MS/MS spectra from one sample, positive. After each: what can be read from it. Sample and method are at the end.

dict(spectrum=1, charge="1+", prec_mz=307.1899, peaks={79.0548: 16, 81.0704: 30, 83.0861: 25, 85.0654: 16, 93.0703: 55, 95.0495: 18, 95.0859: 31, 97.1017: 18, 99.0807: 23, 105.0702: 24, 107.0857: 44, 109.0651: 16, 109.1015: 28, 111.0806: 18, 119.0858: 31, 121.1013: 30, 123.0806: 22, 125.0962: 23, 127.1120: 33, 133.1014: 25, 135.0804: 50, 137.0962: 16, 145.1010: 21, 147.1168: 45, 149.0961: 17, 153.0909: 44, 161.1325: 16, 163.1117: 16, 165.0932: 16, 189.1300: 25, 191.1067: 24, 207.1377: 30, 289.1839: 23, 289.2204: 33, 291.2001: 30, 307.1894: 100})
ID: Ion formula C18H27O4+; adduct and structure open. This ion alone may not settle the call. Confidence 0.95. RT = 4.6 min.
Annotated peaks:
- 307.1894: precursor
- 207.1377: C13H19O2+
- 191.1067: C12H15O2+
- 163.1117: C11H15O+
- 161.1325: C12H17+
- 153.0909: C9H13O2+
- 149.0961: C10H13O+
- 147.1168: C11H15+
- 145.1010: C11H13+
- 137.0962: C9H13O+
- 133.1014: C10H13+
- 127.1120: C8H15O+
- 121.1013: C9H13+
- 119.0858: C9H11+
- 111.0806: C7H11O+
- 109.1015: C8H13+
- 109.0651: C7H9O+
- 107.0857: C8H11+
- 105.0702: C8H9+
- 99.0807: C6H11O+
- 97.1017: C7H13+
- 95.0859: C7H11+
- 95.0495: C6H7O+
- 93.0703: C7H9+
- 85.0654: C5H9O+
- 83.0861: C6H11+
- 81.0704: C6H9+
- 79.0548: C6H7+

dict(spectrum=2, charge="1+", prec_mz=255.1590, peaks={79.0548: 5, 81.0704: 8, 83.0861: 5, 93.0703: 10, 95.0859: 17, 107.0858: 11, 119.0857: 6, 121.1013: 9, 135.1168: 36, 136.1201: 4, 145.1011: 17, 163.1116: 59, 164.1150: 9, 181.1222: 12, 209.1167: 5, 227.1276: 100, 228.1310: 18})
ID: Likely formula C14H22O4 ([M+H]+, ion C14H23O4+). Confidence 1.00. RT = 4.7 min.
Annotated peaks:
- 227.1276: C12H19O4+ (loss of C2H4)
- 209.1167: C12H17O3+ (loss of C2H6O)
- 181.1222: C11H17O2+ (loss of C3H6O2)
- 163.1116: C11H15O+ (loss of C3H8O3)
- 145.1011: C11H13+
- 135.1168: C10H15+
- 121.1013: C9H13+
- 119.0857: C9H11+
- 107.0858: C8H11+
- 95.0859: C7H11+
- 93.0703: C7H9+
- 83.0861: C6H11+
- 81.0704: C6H9+
- 79.0548: C6H7+

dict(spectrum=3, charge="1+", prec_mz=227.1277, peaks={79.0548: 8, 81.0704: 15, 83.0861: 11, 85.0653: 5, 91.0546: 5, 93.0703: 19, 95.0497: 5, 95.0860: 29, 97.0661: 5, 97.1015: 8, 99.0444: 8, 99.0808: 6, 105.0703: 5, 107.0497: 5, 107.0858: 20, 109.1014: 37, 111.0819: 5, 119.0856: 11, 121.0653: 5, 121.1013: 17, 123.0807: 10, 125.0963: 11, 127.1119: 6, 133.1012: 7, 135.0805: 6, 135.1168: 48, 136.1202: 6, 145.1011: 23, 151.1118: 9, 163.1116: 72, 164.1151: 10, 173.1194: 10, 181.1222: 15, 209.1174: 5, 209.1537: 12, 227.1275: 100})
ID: Ion formula C12H19O4+; adduct and structure open. Confidence 1.00. RT = 4.7 min.
Annotated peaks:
- 227.1275: precursor
- 209.1174: C12H17O3+ (loss of H2O)
- 181.1222: C11H17O2+ (loss of CH2O2)
- 163.1116: C11H15O+ (loss of CH2O2 + H2O)
- 151.1118: C10H15O+ (loss of C2H4O3)
- 145.1011: C11H13+ (loss of CH6O4)
- 135.1168: C10H15+ (loss of C2H4O4)
- 133.1012: C10H13+ (loss of C2H6O4)
- 127.1119: C8H15O+
- 121.1013: C9H13+
- 121.0653: C8H9O+
- 119.0856: C9H11+
- 109.1014: C8H13+
- 107.0858: C8H11+
- 107.0497: C7H7O+
- 105.0703: C8H9+
- 99.0808: C6H11O+
- 99.0444: C5H7O2+
- 97.1015: C7H13+
- 95.0860: C7H11+
- 95.0497: C6H7O+
- 93.0703: C7H9+
- 91.0546: C7H7+
- 85.0653: C5H9O+
- 83.0861: C6H11+
- 81.0704: C6H9+
- 79.0548: C6H7+

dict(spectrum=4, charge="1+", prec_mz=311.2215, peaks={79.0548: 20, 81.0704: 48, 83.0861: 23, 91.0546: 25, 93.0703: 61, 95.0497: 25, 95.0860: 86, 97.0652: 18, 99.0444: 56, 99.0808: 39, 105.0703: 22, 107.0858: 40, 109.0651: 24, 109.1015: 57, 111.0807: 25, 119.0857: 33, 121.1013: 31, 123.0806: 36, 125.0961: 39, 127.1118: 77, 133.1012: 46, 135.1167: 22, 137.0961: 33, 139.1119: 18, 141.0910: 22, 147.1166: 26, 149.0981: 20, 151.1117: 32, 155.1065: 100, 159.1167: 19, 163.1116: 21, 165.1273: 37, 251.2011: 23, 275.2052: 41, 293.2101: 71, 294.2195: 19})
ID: Ion formula C18H31O4+; adduct and structure open. Confidence 1.00. RT = 4.7 min.
Annotated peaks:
- 294.2195: C18H30O3+•
- 293.2101: C18H29O3+ (loss of H2O)
- 251.2011: C16H27O2+ (loss of C2H4O2)
- 165.1273: C11H17O+
- 163.1116: C11H15O+
- 159.1167: C12H15+
- 155.1065: C9H15O2+
- 151.1117: C10H15O+
- 147.1166: C11H15+
- 141.0910: C8H13O2+
- 139.1119: C9H15O+
- 137.0961: C9H13O+
- 135.1167: C10H15+
- 133.1012: C10H13+
- 127.1118: C8H15O+
- 121.1013: C9H13+
- 119.0857: C9H11+
- 111.0807: C7H11O+
- 109.1015: C8H13+
- 109.0651: C7H9O+
- 107.0858: C8H11+
- 105.0703: C8H9+
- 99.0808: C6H11O+
- 99.0444: C5H7O2+
- 97.0652: C6H9O+
- 95.0860: C7H11+
- 95.0497: C6H7O+
- 93.0703: C7H9+
- 91.0546: C7H7+
- 83.0861: C6H11+
- 81.0704: C6H9+
- 79.0548: C6H7+

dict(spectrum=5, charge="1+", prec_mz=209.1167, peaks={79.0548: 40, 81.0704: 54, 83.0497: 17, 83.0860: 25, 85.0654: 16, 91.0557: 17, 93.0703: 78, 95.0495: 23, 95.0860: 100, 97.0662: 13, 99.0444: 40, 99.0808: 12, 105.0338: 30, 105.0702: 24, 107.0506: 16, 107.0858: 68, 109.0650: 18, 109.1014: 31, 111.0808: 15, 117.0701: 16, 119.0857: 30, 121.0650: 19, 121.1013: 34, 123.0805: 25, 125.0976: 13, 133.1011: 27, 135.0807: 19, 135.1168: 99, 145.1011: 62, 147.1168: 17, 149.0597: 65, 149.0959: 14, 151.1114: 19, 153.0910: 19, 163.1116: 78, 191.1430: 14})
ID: Ion formula C12H17O3+; adduct and structure open. Confidence 1.00. RT = 4.7 min.
Annotated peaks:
- 163.1116: C11H15O+ (loss of CH2O2)
- 153.0910: C9H13O2+ (loss of C3H4O)
- 151.1114: C10H15O+ (loss of C2H2O2)
- 149.0959: C10H13O+ (loss of C2H4O2)
- 149.0597: C9H9O2+ (loss of C3H8O)
- 147.1168: C11H15+ (loss of CH2O3)
- 145.1011: C11H13+ (loss of CH2O2 + H2O)
- 135.1168: C10H15+ (loss of C2H2O3)
- 133.1011: C10H13+ (loss of C2H4O3)
- 121.1013: C9H13+ (loss of C3H4O3)
- 121.0650: C8H9O+ (loss of C4H8O2)
- 119.0857: C9H11+ (loss of C3H6O3)
- 117.0701: C9H9+ (loss of C3H8O3)
- 111.0808: C7H11O+ (loss of C5H6O2)
- 109.1014: C8H13+
- 109.0650: C7H9O+
- 107.0858: C8H11+
- 105.0702: C8H9+
- 105.0338: C7H5O+
- 99.0808: C6H11O+
- 99.0444: C5H7O2+
- 95.0860: C7H11+
- 95.0495: C6H7O+
- 93.0703: C7H9+
- 85.0654: C5H9O+
- 83.0860: C6H11+
- 83.0497: C5H7O+
- 81.0704: C6H9+
- 79.0548: C6H7+

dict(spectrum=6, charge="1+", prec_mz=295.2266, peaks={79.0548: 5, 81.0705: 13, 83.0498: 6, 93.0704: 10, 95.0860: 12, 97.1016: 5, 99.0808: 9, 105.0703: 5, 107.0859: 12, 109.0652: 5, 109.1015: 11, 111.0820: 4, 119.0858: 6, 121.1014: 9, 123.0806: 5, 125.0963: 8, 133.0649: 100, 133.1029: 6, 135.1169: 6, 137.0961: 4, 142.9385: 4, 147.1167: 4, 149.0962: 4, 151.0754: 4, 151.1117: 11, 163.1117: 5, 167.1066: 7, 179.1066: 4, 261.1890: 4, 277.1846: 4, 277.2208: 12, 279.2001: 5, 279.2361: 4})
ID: Likely formula C18H30O3 ([M+H]+, ion C18H31O3+). Confidence 0.91. RT = 4.8 min.
Annotated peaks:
- 179.1066: C11H15O2+
- 167.1066: C10H15O2+
- 163.1117: C11H15O+
- 151.1117: C10H15O+
- 151.0754: C9H11O2+
- 149.0962: C10H13O+
- 147.1167: C11H15+
- 137.0961: C9H13O+
- 135.1169: C10H15+
- 133.0649: C9H9O+
- 121.1014: C9H13+
- 119.0858: C9H11+
- 109.1015: C8H13+
- 109.0652: C7H9O+
- 107.0859: C8H11+
- 105.0703: C8H9+
- 99.0808: C6H11O+
- 97.1016: C7H13+
- 95.0860: C7H11+
- 93.0704: C7H9+
- 83.0498: C5H7O+
- 81.0705: C6H9+
- 79.0548: C6H7+

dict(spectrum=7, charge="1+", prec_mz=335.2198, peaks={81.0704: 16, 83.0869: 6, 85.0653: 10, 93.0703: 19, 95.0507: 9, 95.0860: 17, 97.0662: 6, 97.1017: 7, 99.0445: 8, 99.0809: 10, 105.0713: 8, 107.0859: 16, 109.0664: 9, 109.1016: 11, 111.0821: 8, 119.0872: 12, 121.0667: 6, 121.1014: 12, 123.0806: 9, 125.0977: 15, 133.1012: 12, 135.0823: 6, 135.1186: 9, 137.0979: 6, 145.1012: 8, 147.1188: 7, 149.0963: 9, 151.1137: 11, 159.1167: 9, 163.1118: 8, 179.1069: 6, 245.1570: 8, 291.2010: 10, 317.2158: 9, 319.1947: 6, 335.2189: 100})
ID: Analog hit: FA 18:3;O2 | [M+H-H2O]+ | delta +42.0106 | +C2H2O. That gives C20H31O4+. The scaffold is a hypothesis. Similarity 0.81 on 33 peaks. RT = 4.8 min.
Annotated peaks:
- 335.2189: precursor
- 179.1069: C11H15O2+
- 163.1118: C11H15O+
- 159.1167: C12H15+
- 149.0963: C10H13O+
- 145.1012: C11H13+
- 133.1012: C10H13+
- 121.1014: C9H13+
- 109.1016: C8H13+
- 107.0859: C8H11+
- 99.0445: C5H7O2+
- 97.1017: C7H13+
- 95.0860: C7H11+
- 93.0703: C7H9+
- 85.0653: C5H9O+
- 81.0704: C6H9+

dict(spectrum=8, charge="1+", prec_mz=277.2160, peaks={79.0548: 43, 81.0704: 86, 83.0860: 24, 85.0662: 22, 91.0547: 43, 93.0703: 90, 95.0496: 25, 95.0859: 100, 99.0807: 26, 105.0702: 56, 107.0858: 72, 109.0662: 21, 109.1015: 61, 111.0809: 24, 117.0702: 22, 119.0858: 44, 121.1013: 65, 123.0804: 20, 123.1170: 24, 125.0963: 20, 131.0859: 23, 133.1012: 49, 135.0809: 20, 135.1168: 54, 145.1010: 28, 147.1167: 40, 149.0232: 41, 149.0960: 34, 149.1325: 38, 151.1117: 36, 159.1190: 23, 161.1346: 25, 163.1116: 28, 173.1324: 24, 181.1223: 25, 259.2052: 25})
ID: Level 3: C18H28O2 | [M+H]+ | FA 18:4 or isomer. Double-bond position and branching are not determined. Class: fatty acid. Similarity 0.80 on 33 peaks. RT = 4.9 min.
Annotated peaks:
- 259.2052: C18H27O+ (loss of H2O)
- 163.1116: C11H15O+
- 151.1117: C10H15O+
- 149.1325: C11H17+
- 149.0960: C10H13O+
- 147.1167: C11H15+
- 145.1010: C11H13+
- 135.1168: C10H15+
- 133.1012: C10H13+
- 131.0859: C10H11+
- 123.1170: C9H15+
- 121.1013: C9H13+
- 119.0858: C9H11+
- 117.0702: C9H9+
- 111.0809: C7H11O+
- 109.1015: C8H13+
- 107.0858: C8H11+
- 105.0702: C8H9+
- 99.0807: C6H11O+
- 95.0859: C7H11+
- 95.0496: C6H7O+
- 93.0703: C7H9+
- 91.0547: C7H7+
- 83.0860: C6H11+
- 81.0704: C6H9+
- 79.0548: C6H7+

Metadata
Source: Homo sapiens
MS platform: Q Exactive
Preparation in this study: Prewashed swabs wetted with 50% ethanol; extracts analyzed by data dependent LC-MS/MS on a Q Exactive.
Extract: 50% ethanol swab
Material: skin and surface swab
Dataset: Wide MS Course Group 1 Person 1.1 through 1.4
